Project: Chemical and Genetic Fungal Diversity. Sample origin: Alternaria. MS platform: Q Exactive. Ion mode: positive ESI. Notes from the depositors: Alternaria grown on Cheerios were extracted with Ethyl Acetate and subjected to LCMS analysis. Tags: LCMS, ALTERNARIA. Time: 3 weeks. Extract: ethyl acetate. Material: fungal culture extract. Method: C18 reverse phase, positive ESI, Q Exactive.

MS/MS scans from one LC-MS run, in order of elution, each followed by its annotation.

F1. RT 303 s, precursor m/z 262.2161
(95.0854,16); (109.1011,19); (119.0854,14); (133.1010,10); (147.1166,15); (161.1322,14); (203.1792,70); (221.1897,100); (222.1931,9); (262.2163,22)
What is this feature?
The ion is C17H28NO+.
Annotated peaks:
  262.2163 C17H28NO+ (precursor)
  221.1897 C15H25O+
  203.1792 C15H23+
  161.1322 C12H17+
  147.1166 C11H15+
  133.1010 C10H13+
  119.0854 C9H11+
  109.1011 C8H13+
  95.0854 C7H11+

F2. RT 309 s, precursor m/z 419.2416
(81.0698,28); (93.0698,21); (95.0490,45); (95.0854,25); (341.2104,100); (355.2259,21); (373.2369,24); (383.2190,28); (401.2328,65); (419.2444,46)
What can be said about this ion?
The ion is C24H35O6+.
Annotated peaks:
  419.2444 C24H35O6+ (precursor)
  401.2328 C24H33O5+
  373.2369 C23H33O4+
  355.2259 C23H31O3+
  341.2104 C22H29O3+
  95.0854 C7H11+
  95.0490 C6H7O+
  93.0698 C7H9+
  81.0698 C6H9+

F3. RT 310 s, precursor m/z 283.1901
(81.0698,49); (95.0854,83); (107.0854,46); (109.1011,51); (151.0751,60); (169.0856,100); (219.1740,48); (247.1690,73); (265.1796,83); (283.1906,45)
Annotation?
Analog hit: Nephrosteranic acid | CCCCCCCCCCCC1OC(=O)C(C)C1C(=O)O | [M+H]+ | delta -16.0313 | -CH4. Formula C16H26O4, [M+H]+. The link is tentative.
Annotated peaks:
  283.1906 C16H27O4+ (precursor)
  265.1796 C16H25O3+
  247.1690 C16H23O2+
  219.1740 C15H23O+
  169.0856 C9H13O3+
  151.0751 C9H11O2+
  109.1011 C8H13+
  107.0854 C8H11+
  95.0854 C7H11+
  81.0698 C6H9+

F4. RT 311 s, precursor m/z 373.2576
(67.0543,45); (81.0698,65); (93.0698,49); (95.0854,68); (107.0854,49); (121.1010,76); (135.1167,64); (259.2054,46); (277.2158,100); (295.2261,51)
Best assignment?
Ion C20H37O6+, likely [M+H]+ of C20H36O6; structure open.
Annotated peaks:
  295.2261 C18H31O3+
  277.2158 C18H29O2+
  259.2054 C18H27O+
  135.1167 C10H15+
  107.0854 C8H11+
  95.0854 C7H11+
  93.0698 C7H9+
  81.0698 C6H9+
  67.0543 C5H7+

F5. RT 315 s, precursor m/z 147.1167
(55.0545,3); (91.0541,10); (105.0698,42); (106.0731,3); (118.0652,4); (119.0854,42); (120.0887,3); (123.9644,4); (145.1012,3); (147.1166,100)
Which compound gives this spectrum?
The ion is C11H15+.
Annotated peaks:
  147.1166 C11H15+ (precursor)
  119.0854 C9H11+
  105.0698 C8H9+
  91.0541 C7H7+
  55.0545 C4H7+

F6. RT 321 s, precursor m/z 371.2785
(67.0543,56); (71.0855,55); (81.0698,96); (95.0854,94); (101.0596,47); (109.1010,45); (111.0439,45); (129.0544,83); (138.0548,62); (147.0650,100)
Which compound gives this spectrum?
Ion C21H39O5+, likely [M+H]+ of C21H38O5; structure open.
Annotated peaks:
  147.0650 C6H11O4+
  129.0544 C6H9O3+
  111.0439 C6H7O2+
  109.1010 C8H13+
  101.0596 C5H9O2+
  95.0854 C7H11+
  81.0698 C6H9+
  71.0855 C5H11+
  67.0543 C5H7+

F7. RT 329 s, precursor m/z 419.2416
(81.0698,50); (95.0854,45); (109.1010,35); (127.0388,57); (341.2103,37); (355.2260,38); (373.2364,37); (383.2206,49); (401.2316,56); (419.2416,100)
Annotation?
The ion is C24H35O6+.
Annotated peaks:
  419.2416 C24H35O6+ (precursor)
  401.2316 C24H33O5+
  383.2206 C24H31O4+
  373.2364 C23H33O4+
  355.2260 C23H31O3+
  341.2103 C22H29O3+
  127.0388 C6H7O3+
  109.1010 C8H13+
  95.0854 C7H11+
  81.0698 C6H9+

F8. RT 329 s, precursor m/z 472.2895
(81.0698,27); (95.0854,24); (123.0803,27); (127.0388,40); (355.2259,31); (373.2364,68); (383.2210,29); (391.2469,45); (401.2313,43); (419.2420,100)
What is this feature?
Ion C24H42NO8+, likely [M+NH4]+ of C24H38O8; structure open.
Annotated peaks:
  419.2420 C24H35O6+
  401.2313 C24H33O5+
  391.2469 C23H35O5+
  383.2210 C24H31O4+
  373.2364 C23H33O4+
  355.2259 C23H31O3+
  127.0388 C6H7O3+
  123.0803 C8H11O+
  95.0854 C7H11+
  81.0698 C6H9+

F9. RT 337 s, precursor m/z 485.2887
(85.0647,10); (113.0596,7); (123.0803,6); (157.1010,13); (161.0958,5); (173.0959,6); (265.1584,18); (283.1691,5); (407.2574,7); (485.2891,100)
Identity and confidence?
The ion is C29H41O6+.
Annotated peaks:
  485.2891 C29H41O6+ (precursor)
  407.2574 C27H35O3+
  283.1691 C19H23O2+
  265.1584 C19H21O+
  173.0959 C12H13O+
  161.0958 C11H13O+
  157.1010 C12H13+
  123.0803 C8H11O+
  113.0596 C6H9O2+
  85.0647 C5H9O+

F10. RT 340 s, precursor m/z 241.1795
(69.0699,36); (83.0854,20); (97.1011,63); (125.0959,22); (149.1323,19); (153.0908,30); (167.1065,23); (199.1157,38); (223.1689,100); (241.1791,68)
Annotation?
Ion C14H25O3+, likely [M+H]+ of C14H24O3; structure open.
Annotated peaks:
  241.1791 C14H25O3+ (precursor)
  223.1689 C14H23O2+
  167.1065 C10H15O2+
  153.0908 C9H13O2+
  149.1323 C11H17+
  125.0959 C8H13O+
  97.1011 C7H13+
  83.0854 C6H11+
  69.0699 C5H9+

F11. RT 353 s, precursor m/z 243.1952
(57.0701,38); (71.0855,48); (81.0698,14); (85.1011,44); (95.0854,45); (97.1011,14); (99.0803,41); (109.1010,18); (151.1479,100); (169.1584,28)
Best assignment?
The ion is C14H27O3+.
Annotated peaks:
  169.1584 C11H21O+
  151.1479 C11H19+
  109.1010 C8H13+
  99.0803 C6H11O+
  97.1011 C7H13+
  95.0854 C7H11+
  85.1011 C6H13+
  81.0698 C6H9+
  71.0855 C5H11+
  57.0701 C4H9+

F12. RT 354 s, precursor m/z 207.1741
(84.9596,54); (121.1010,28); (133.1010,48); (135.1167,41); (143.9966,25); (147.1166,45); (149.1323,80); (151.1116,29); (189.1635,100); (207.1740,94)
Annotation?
The ion is C14H23O+.
Annotated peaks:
  207.1740 C14H23O+ (precursor)
  189.1635 C14H21+
  151.1116 C10H15O+
  149.1323 C11H17+
  147.1166 C11H15+
  135.1167 C10H15+
  133.1010 C10H13+

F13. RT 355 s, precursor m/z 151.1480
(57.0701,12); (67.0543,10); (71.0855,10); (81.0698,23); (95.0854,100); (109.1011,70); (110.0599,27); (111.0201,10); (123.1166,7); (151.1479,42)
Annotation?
The ion is C11H19+.
Annotated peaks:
  151.1479 C11H19+ (precursor)
  123.1166 C9H15+
  109.1011 C8H13+
  95.0854 C7H11+
  81.0698 C6H9+
  71.0855 C5H11+
  67.0543 C5H7+
  57.0701 C4H9+

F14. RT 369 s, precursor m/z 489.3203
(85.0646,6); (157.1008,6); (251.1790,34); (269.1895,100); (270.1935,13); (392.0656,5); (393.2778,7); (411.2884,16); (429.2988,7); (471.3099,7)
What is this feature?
The ion is C29H45O6+. Likely class: Steroids and steroid derivatives.
Annotated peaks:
  471.3099 C29H43O5+
  429.2988 C27H41O4+
  411.2884 C27H39O3+
  393.2778 C27H37O2+
  269.1895 C19H25O+
  251.1790 C19H23+
  157.1008 C12H13+
  85.0646 C5H9O+

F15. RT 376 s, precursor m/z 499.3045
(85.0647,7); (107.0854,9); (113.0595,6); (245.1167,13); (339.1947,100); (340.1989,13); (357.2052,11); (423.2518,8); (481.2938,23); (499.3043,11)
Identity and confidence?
The ion is C30H43O6+.
Annotated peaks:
  499.3043 C30H43O6+ (precursor)
  481.2938 C30H41O5+
  423.2518 C27H35O4+
  357.2052 C22H29O4+
  339.1947 C22H27O3+
  245.1167 C15H17O3+
  113.0595 C6H9O2+
  107.0854 C8H11+
  85.0647 C5H9O+

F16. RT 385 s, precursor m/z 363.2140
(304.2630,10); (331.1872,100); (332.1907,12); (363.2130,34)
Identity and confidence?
Ion C19H32NaO5+, likely [M+Na]+ of C19H32O5; structure open.
Annotated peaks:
  363.2130 C19H32NaO5+ (precursor)
  331.1872 C18H28NaO4+

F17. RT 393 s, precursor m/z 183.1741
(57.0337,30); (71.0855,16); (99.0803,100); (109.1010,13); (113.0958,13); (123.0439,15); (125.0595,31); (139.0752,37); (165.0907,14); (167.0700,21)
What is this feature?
The ion is C12H23O+.
Annotated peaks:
  113.0958 C7H13O+
  109.1010 C8H13+
  99.0803 C6H11O+
  71.0855 C5H11+
  57.0337 C3H5O+
Candidates, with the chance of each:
  4-Dodecenal, CCCCCCCC=CCCC=O as [M+H]+, p=0.07
  2-heptylcyclopentanone, CCCCCCCC1CCCC1=O as [M+H]+, p=0.06
  4-hydroxydodecan-2-one, CCCCCCCCC(O)CC(C)=O as [M+H-H2O]+, p=0.05
  4,6-dimethyldec-4-en-3-one, CCCCC(C)C=C(C)C(=O)CC as [M+H]+, p=0.03
  other, p=0.79

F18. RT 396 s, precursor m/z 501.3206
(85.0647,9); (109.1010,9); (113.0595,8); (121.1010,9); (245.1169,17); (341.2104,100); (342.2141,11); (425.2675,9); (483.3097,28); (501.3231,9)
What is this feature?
The ion is C30H45O6+.
Annotated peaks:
  501.3231 C30H45O6+ (precursor)
  483.3097 C30H43O5+
  425.2675 C27H37O4+
  341.2104 C22H29O3+
  245.1169 C15H17O3+
  113.0595 C6H9O2+
  109.1010 C8H13+
  85.0647 C5H9O+

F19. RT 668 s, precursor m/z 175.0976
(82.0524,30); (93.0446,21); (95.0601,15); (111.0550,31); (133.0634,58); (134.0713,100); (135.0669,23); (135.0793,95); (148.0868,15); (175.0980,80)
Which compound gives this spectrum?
The ion is C9H11N4+.
Annotated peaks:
  175.0980 C9H11N4+ (precursor)
  148.0868 C8H10N3+
  135.0793 C7H9N3+•
  135.0669 C6H7N4+
  134.0713 C7H8N3+
  133.0634 C7H7N3+•
  95.0601 C5H7N2+
  93.0446 C5H5N2+
